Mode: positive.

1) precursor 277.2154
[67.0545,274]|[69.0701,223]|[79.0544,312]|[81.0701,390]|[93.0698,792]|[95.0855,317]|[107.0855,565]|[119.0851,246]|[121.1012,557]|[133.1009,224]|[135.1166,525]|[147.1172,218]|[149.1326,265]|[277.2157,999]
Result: Composition C18H29O2+; not identified further. Observed at 3.9 min.
Peaks:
- 277.2157 C18H29O2+ precursor
- 149.1326 C11H17+
- 147.1172 C11H15+
- 135.1166 C10H15+
- 133.1009 C10H13+
- 121.1012 C9H13+
- 119.0851 C9H11+
- 107.0855 C8H11+
- 95.0855 C7H11+
- 93.0698 C7H9+
- 81.0701 C6H9+
- 79.0544 C6H7+
- 69.0701 C5H9+
- 67.0545 C5H7+

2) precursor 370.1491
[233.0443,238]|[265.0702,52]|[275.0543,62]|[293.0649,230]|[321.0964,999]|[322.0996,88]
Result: Unassigned. Observed at 3.9 min.

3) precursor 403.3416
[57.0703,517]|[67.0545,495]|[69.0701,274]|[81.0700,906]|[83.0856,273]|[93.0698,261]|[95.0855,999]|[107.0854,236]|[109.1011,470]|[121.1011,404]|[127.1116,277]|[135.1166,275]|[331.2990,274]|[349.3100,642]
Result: Ion C23H47O5+, likely [M+H]+ of C23H46O5; structure open. Class: Fatty Acyls. Observed at 3.9 min.
Peaks:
- 349.3100 C23H41O2+
- 331.2990 C23H39O+
- 135.1166 C10H15+
- 127.1116 C8H15O+
- 121.1011 C9H13+
- 109.1011 C8H13+
- 107.0854 C8H11+
- 95.0855 C7H11+
- 93.0698 C7H9+
- 83.0856 C6H11+
- 81.0700 C6H9+
- 69.0701 C5H9+
- 67.0545 C5H7+
- 57.0703 C4H9+

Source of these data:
Source given for the study: environmental samples
Instrument: Q Exactive
Preparation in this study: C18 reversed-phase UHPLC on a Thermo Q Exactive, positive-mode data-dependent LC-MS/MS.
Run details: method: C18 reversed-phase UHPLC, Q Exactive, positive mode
Dataset: EMP 500 Metabolomics
Tags: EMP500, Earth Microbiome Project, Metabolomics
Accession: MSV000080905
